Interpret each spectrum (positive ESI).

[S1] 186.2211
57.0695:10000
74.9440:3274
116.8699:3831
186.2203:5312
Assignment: The ion is C12H28N+. Likely class: Organonitrogen compounds. tR 11.3 min. Energy setting: 35.

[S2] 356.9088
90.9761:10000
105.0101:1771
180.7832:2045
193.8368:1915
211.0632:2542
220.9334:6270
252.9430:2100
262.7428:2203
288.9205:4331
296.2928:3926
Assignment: Unassigned. tR 10.4 min. Energy setting: 35.

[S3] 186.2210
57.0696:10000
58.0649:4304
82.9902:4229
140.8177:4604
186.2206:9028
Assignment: The ion is C12H28N+. tR 10.2 min. Energy setting: 35.

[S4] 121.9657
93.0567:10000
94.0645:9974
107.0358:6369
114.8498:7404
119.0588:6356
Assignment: Not annotated. tR 10.8 min. Energy setting: 35.

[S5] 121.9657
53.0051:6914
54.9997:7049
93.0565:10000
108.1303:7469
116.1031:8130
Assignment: No annotation. tR 10.3 min. Energy setting: 35.

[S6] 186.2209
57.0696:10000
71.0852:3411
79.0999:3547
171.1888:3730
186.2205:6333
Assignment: The ion is C12H28N+. Likely class: Organonitrogen compounds. tR 10.3 min. Energy setting: 35.

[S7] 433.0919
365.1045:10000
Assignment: No annotation. tR 11.1 min. Energy setting: 35.

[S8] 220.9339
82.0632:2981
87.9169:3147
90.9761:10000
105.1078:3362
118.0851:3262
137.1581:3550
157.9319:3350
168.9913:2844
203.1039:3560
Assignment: Unassigned. tR 10.0 min. Energy setting: 35.

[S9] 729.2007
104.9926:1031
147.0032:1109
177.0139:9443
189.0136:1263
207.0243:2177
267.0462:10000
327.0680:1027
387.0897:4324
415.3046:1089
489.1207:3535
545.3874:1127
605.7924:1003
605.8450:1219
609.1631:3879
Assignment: Unknown. tR 11.1 min. Energy setting: 35.

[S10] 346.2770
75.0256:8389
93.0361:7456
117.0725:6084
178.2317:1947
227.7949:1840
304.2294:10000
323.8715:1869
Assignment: No annotation. tR 10.9 min. Energy setting: 35.

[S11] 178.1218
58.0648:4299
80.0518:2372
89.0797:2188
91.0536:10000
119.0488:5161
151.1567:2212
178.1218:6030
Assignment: The ion is C11H16NO+. tR 10.4 min. Energy setting: 35.
Structure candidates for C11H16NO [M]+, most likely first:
  (3-formylphenyl)methyl-trimethylazanium, C[N+](C)(C)Cc1cccc(C=O)c1, p=17%
  (2-formylphenyl)methyl-trimethylazanium, C[N+](C)(C)Cc1ccccc1C=O, p=17%
  trimethyl(phenacyl)azanium, C[N+](C)(C)CC(=O)c1ccccc1, p=16%
  (4-formylphenyl)methyl-trimethylazanium, C[N+](C)(C)Cc1ccc(C=O)cc1, p=4%
  none of these, p=46%

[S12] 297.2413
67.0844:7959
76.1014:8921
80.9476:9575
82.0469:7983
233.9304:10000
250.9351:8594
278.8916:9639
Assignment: No confident match or formula. tR 10.8 min. Energy setting: 35.

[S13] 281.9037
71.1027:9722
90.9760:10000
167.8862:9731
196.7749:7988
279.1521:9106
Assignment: Not annotated. tR 11.3 min. Energy setting: 35.

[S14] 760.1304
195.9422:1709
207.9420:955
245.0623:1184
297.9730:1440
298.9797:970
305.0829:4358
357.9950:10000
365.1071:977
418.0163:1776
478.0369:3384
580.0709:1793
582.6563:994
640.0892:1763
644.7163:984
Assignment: Unassigned. tR 11.2 min. Energy setting: 35.

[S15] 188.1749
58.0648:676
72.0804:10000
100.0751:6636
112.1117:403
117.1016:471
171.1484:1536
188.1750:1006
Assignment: [M+H]+, C9H21N3O, CC(=O)NCCCNCCCCN, N1-Acetylspermidine [level 2] Stereochemistry is not determined. Class: Organic acids and derivatives > Carboximidic acids and derivatives. tR 10.8 min. Energy setting: 35.

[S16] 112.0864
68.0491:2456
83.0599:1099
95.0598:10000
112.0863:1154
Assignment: The ion is C5H10N3+. Likely class: Organonitrogen compounds. tR 10.7 min. Energy setting: 35.

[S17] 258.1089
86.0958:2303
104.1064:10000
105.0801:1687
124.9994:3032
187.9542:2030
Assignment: The ion is C8H21NO6P+. Likely class: Glycerophospholipids. tR 10.8 min. Energy setting: 35.

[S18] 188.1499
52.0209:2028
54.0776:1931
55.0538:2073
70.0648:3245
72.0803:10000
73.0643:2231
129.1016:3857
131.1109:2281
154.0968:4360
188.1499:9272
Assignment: C7H18N5O+; most likely C7H17N5O as [M+H]+. No structure assigned. Likely class: Carboxylic acids and derivatives. tR 11.2 min. Energy setting: 35.
Structure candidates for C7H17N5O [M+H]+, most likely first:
  N=C(N)NCCCCNC(=O)CN (in silico), p=12%
  N=C(N)NCC(=O)NCCCCN (in silico), p=10%
  none of these, p=78%

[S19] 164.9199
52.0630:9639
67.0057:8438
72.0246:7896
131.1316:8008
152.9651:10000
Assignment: Unknown. tR 10.9 min. Energy setting: 35.

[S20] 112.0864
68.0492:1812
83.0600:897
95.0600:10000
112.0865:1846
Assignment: Histamine, NCCc1c[nH]cn1; C5H9N3, [M+H]+. No standard was run. Likely class: Organonitrogen compounds. tR 10.9 min. Energy setting: 35.
Structure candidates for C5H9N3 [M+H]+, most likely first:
  Histamine, NCCc1c[nH]cn1, p=97%
  none of these, p=3%

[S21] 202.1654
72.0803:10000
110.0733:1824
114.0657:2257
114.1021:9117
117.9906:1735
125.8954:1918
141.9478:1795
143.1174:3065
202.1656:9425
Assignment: C8H20N5O+; most likely C8H19N5O as [M+H]+. No structure assigned. Likely class: Carboxylic acids and derivatives. tR 10.9 min. Energy setting: 35.
Structure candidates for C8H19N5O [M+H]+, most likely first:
  N=C(N)NCCCCNC(=O)CCN (in silico), p=6%
  2-amino-N-[4-(diaminomethylideneamino)butyl]propanamide, CC(N)C(=O)NCCCCN=C(N)N (in silico), p=4%
  CNCC(=O)NCCCCNC(=N)N (in silico), p=4%
  none of these, p=86%

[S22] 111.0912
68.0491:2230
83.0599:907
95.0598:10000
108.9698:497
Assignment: The ion is C6H11N2+. tR 10.9 min. Energy setting: 35.

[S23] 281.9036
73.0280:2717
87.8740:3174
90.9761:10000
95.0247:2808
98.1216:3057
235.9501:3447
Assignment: Unknown. tR 10.9 min. Energy setting: 35.

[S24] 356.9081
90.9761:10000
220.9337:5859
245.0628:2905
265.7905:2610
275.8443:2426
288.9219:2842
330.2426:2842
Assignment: No confident match or formula. tR 10.7 min. Energy setting: 35.

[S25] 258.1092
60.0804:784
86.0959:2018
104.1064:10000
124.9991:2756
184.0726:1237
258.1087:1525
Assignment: [M+H]+ of Glycero-3-phosphocholine (C8H20NO6P); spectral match. C[N+](C)(C)CCOP(=O)([O-])OCC(O)CO Isomers are not excluded. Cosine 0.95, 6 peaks. tR 10.6 min. Energy setting: 35.

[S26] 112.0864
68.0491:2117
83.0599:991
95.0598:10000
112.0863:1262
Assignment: Histamine, C5H9N3, [M+H]+, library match (level 2). SMILES NCCc1c[nH]cn1. tR 10.8 min. Energy setting: 35.

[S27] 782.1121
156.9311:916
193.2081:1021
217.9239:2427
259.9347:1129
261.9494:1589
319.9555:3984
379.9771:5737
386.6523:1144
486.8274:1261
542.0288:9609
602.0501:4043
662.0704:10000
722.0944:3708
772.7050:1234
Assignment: Not annotated. tR 11.1 min. Energy setting: 35.

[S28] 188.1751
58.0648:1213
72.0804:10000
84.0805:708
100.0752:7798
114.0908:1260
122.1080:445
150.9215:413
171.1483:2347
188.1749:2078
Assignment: [M+H]+ of N1-Acetylspermidine (C9H21N3O); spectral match. CC(=O)NCCCNCCCCN. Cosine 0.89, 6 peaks. tR 10.9 min. Energy setting: 35.

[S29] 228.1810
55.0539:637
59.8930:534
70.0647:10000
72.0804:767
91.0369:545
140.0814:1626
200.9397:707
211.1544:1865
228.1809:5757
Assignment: C10H22N5O+; most likely C10H21N5O as [M+H]+. No structure assigned. Likely class: Carboxylic acids and derivatives. tR 10.3 min. Energy setting: 35.
Structure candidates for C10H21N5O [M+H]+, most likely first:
  N=C(N)NCCCCNC(=O)C1CCCN1 (in silico), p=16%
  none of these, p=84%

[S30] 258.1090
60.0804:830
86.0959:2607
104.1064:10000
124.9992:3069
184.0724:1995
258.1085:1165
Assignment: [M+H]+, C8H20NO6P, C[N+](C)(C)CCOP(=O)([O-])OCC(O)CO, Glycero-3-phosphocholine [level 2]. Belongs to Glycerophospholipids. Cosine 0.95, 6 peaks. tR 10.7 min. Energy setting: 35.

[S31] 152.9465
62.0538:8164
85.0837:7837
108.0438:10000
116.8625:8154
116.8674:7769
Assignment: No confident match or formula. tR 10.2 min. Energy setting: 35.

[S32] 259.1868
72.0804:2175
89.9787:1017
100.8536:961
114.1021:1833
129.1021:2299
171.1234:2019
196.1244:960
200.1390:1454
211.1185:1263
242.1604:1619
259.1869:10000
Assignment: C10H23N6O2+; most likely C10H22N6O2 as [M+H]+. No structure assigned. Likely class: Carboxylic acids and derivatives. tR 11.2 min. Energy setting: 35.

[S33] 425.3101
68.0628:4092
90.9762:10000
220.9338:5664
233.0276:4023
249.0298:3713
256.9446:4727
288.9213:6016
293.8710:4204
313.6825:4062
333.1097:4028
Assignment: Not annotated. tR 10.6 min. Energy setting: 35.

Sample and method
Species: Homo sapiens
Instrument: Obitrap ID-X Tribrid
Method: HILIC, positive ESI, metabolomics
Decomposition stage: Fresh
Material: tibial bone
Time: 2-10 days (fresh, pre-placement)
Clinical group: deceased body donor
Study: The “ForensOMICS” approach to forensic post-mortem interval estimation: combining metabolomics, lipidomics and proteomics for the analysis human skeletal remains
